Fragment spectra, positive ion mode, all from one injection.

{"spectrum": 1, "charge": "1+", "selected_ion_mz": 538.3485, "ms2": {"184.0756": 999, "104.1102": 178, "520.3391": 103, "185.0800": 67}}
Ion C26H53NO8P+, likely [M+H]+ of C26H52NO8P; structure open. Likely class: Glycerophospholipids. Eluted at 5.1 min.
Assigned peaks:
- 520.3391 C26H51NO7P+
- 184.0756 C12H10NO+

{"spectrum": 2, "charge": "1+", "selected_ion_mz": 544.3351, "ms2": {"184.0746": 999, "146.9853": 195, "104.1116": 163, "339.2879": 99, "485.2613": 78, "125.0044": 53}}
Composition C26H52NNaO7P+; not identified further. Likely class: Glycerophospholipids. Eluted at 6.0 min.
Assigned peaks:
- 485.2613 C23H43NaO7P+
- 146.9853 C4H4O4P+

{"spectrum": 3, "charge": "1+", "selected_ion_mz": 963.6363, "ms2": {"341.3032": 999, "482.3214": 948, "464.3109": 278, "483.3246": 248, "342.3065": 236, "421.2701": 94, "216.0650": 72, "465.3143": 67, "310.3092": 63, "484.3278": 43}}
Composition C46H97N2O14P2+; not identified further. Eluted at 6.3 min.
Assigned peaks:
- 341.3032 C21H41O3+
- 310.3092 C20H40NO+

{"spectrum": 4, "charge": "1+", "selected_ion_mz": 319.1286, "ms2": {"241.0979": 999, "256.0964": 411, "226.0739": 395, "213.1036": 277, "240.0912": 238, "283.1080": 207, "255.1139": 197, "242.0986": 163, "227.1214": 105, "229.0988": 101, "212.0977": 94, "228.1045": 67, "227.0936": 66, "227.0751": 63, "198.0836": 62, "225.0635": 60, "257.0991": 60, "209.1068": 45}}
Ion C16H19N2O5+, likely [M+H]+ of C16H18N2O5; structure open. Eluted at 3.3 min.
Chance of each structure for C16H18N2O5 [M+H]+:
- 0.10 C=CC1=C(C)C(O)(C=C2NC(=O)C(CCC(=O)O)=C2C)NC1=O
- 0.08 C=CC1=C(C)C(=O)NC1(O)C=C1NC(=O)C(CCC(=O)O)=C1C
- 0.05 C=CC1=C(C)C(=O)NC1=CC1(O)NC(=O)C(CCC(=O)O)=C1C
- 0.77 other
Assigned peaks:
- 283.1080 C16H15N2O3+
- 256.0964 C15H14NO3+
- 255.1139 C15H15N2O2+
- 241.0979 C14H13N2O2+
- 240.0912 C14H12N2O2+•
- 229.0988 C13H13N2O2+
- 226.0739 C13H10N2O2+•
- 213.1036 C13H13N2O+
- 209.1068 C14H13N2+

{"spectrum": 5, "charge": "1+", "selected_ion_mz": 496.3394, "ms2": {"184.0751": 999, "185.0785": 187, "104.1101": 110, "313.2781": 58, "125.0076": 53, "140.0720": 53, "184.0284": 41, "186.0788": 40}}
Composition C24H51NO7P+; not identified further. Eluted at 7.7 min.
Assigned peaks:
- 184.0751 C12H10NO+
- 140.0720 C7H10NO2+

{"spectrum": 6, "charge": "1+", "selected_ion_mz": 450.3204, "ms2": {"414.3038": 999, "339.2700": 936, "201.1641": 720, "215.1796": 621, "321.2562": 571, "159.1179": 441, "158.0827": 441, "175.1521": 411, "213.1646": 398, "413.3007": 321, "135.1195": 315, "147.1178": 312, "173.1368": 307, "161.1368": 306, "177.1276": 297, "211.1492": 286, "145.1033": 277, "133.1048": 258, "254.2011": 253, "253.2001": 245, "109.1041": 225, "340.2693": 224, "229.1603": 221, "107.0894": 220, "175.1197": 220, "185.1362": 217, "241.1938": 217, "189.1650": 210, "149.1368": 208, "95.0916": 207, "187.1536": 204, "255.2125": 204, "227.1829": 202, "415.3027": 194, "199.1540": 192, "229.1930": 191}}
Formula C26H43NO5, ion [M+H]+. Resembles Glycoursodeoxycholic acid (CC(CCC(=O)NCC(=O)O)C1CCC2C3C(O)CC4CC(O)CCC4(C)C3CCC12C) but not peak for peak; possibly an isomer. The isomer glycodeoxycholic acid (CC(CCC(=O)NCC(=O)O)C1CCC2C3CCC4CC(O)CCC4(C)C3CC(O)C12C) fits about as well. Eluted at 5.0 min.
Assigned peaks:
- 414.3038 C26H40NO3+
- 339.2700 C24H35O+
- 321.2562 C24H33+
- 241.1938 C18H25+
- 229.1603 C16H21O+
- 215.1796 C16H23+
- 213.1646 C16H21+
- 211.1492 C16H19+
- 201.1641 C15H21+
- 189.1650 C14H21+
- 177.1276 C12H17O+
- 159.1179 C12H15+
- 158.0827 C7H12NO3+
- 147.1178 C11H15+

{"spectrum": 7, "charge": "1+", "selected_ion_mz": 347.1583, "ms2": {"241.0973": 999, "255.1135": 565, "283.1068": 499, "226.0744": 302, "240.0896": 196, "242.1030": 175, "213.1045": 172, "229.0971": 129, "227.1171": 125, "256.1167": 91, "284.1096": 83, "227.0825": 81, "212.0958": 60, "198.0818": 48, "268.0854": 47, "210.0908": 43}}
Ion C18H23N2O5+, likely [M+H]+ of C18H22N2O5; structure open. Eluted at 4.1 min.
Assigned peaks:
- 283.1068 C16H15N2O3+
- 255.1135 C15H15N2O2+
- 241.0973 C14H13N2O2+
- 240.0896 C14H12N2O2+•
- 229.0971 C13H13N2O2+
- 227.1171 C14H15N2O+
- 227.0825 C13H11N2O2+
- 226.0744 C13H10N2O2+•
- 210.0908 C14H12NO+

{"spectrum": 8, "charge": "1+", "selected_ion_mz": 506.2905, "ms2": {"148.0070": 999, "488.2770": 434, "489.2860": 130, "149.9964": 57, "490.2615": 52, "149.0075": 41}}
Ion C26H45NNaO5S+, likely [M+Na]+ of C26H45NO5S; structure open. Eluted at 5.3 min.
Chance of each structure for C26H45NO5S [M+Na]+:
- 0.08 CC(CCC(=O)NCCS(=O)(=O)O)C1CCC2C3C(O)CC4CCCCC4(C)C3CCC12C
- 0.04 CC(CCC(=O)NCCS(=O)(=O)O)C1CCC2C3CCC4CC(O)CCC4(C)C3CC(C)C12
- 0.88 other
Assigned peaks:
- 490.2615 C25H41NNaO5S+
- 489.2860 C26H44NNaO4S+•
- 148.0070 C4H6NO3S+

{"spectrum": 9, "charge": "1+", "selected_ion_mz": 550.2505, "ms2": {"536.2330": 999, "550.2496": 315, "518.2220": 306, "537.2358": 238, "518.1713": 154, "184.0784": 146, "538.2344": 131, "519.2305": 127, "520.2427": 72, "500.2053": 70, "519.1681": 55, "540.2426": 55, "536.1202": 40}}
Formula C27H29F2N9O2 ([M+H]+), rings plus double bonds: 17. No structure assigned. Eluted at 5.2 min.
Assigned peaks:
- 550.2496 C27H30F2N9O2+ (precursor)
- 536.2330 C26H28F2N9O2+
- 520.2427 C26H28F2N9O+
- 519.2305 C26H27F2N9O+•
- 518.2220 C26H26F2N9O+
- 184.0784 C9H11FNO2+

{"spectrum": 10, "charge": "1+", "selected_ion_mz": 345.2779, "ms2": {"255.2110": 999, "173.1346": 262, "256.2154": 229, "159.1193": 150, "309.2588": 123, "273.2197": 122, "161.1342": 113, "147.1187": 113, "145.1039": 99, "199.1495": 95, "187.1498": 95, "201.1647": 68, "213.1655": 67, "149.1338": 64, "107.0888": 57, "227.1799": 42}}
Composition C23H37O2+; not identified further. Eluted at 5.5 min.
Chance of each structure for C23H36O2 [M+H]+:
- 0.19 CC(=O)C(C)C1CCC2C3CC=C4CC(O)CCC4(C)C3CCC12C
- 0.81 other
Assigned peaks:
- 309.2588 C23H33+
- 273.2197 C19H29O+
- 255.2110 C19H27+
- 227.1799 C17H23+
- 213.1655 C16H21+
- 201.1647 C15H21+
- 199.1495 C15H19+
- 187.1498 C14H19+
- 149.1338 C11H17+

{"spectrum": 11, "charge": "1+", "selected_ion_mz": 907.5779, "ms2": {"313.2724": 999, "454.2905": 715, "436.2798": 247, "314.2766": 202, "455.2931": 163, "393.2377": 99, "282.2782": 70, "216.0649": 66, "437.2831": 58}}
Composition C42H89N2O14P2+; not identified further. Likely class: Glycerophospholipids. Eluted at 5.8 min.
Assigned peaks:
- 313.2724 C19H37O3+
- 282.2782 C18H36NO+

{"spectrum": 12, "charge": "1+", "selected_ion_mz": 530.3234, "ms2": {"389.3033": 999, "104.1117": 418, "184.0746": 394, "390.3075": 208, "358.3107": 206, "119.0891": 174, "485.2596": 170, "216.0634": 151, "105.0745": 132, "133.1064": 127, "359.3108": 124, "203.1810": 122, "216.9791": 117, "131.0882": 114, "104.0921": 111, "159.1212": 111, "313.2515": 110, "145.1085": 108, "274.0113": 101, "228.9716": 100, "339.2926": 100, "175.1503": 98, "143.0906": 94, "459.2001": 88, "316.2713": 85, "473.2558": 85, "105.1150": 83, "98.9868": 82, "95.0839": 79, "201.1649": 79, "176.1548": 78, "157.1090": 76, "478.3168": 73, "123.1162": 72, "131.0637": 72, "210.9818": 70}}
Composition C27H49NO7P+; not identified further. Eluted at 6.1 min.
Assigned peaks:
- 389.3033 C25H41O3+
- 358.3107 C24H40NO+
- 313.2515 C22H33O+
- 216.9791 C6H4NO6P+•
- 216.0634 C5H15NO6P+
- 203.1810 C15H23+
- 201.1649 C15H21+
- 123.1162 C9H15+

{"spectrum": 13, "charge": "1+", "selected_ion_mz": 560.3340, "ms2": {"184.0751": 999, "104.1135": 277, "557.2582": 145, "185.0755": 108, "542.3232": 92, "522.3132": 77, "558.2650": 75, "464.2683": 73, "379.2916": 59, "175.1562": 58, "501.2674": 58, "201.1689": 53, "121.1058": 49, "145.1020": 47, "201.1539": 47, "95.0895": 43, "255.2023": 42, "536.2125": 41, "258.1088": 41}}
Composition C26H52NNaO8P+; not identified further. This ion alone may not settle the call. Eluted at 5.1 min.
Assigned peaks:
- 542.3232 C26H50NNaO7P+
- 184.0751 C12H10NO+
- 145.1020 C11H13+

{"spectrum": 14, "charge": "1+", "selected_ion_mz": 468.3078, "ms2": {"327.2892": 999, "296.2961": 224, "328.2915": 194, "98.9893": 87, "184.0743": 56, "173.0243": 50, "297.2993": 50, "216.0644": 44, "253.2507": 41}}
Composition C22H47NO7P+; not identified further. Likely class: Glycerophospholipids. Eluted at 6.1 min.
Assigned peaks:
- 327.2892 C20H39O3+
- 296.2961 C19H38NO+
- 184.0743 C5H15NO4P+

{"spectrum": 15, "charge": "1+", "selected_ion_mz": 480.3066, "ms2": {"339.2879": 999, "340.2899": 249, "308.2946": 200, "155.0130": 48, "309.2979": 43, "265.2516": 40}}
Level 3: LPE 18:1 | C23H46NO7P | [M+H]+. Eluted at 6.0 min.
Assigned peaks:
- 339.2879 C21H39O3+
- 308.2946 C20H38NO+
- 265.2516 C18H33O+

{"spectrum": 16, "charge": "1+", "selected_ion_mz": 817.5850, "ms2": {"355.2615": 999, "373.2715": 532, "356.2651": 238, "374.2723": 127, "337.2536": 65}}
Composition C48H81O10+; not identified further. Eluted at 5.0 min.
Chance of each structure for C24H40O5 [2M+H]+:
- 0.30 cholic acid, CC(CCC(=O)O)C1CCC2C3C(O)CC4CC(O)CCC4(C)C3CC(O)C12C
- 0.70 other
Assigned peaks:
- 373.2715 C24H37O3+
- 355.2615 C24H35O2+
- 337.2536 C24H33O+

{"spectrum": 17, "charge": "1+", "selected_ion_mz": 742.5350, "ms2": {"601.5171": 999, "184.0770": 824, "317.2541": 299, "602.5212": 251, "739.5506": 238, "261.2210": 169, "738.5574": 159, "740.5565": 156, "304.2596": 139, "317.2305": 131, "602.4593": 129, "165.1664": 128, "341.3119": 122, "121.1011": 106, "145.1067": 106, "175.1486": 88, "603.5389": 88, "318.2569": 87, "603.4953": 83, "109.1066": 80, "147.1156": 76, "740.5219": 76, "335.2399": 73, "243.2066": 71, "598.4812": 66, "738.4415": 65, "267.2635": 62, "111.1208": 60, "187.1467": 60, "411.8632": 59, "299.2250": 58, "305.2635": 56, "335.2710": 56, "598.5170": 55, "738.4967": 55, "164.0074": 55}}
Composition C41H77NO8P+; not identified further. Likely class: Glycerophospholipids. Eluted at 8.5 min.
Assigned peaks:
- 603.5389 C39H71O4+
- 601.5171 C39H69O4+
- 335.2710 C18H40O3P+
- 335.2399 C24H31O+
- 317.2305 C17H33O5+
- 261.2210 C18H29O+
- 184.0770 C12H10NO+
- 175.1486 C13H19+
- 121.1011 C9H13+

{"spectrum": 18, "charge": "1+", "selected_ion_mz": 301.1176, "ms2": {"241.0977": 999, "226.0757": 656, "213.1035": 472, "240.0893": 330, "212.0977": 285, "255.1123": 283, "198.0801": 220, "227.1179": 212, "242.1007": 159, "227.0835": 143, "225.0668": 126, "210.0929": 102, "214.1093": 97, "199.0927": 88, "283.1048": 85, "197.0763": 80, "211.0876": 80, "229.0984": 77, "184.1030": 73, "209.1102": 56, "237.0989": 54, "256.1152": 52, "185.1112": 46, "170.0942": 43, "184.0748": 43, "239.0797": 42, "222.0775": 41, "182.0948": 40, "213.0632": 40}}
Ion C16H17N2O4+, likely [M+H]+ of C16H16N2O4; structure open. Eluted at 3.7 min.
Assigned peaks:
- 255.1123 C15H15N2O2+
- 241.0977 C14H13N2O2+
- 240.0893 C14H12N2O2+•
- 229.0984 C13H13N2O2+
- 227.1179 C14H15N2O+
- 227.0835 C13H11N2O2+
- 226.0757 C13H10N2O2+•
- 225.0668 C13H9N2O2+
- 222.0775 C11H12NO4+
- 213.1035 C13H13N2O+
- 211.0876 C13H11N2O+
- 210.0929 C14H12NO+
- 198.0801 C12H10N2O+•
- 184.0748 C12H10NO+

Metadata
Source given for the study: animalia
Acquired on: maXis
Preparation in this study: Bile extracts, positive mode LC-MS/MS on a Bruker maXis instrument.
Method: positive mode LC-MS/MS, maXis
Material: bile
Project: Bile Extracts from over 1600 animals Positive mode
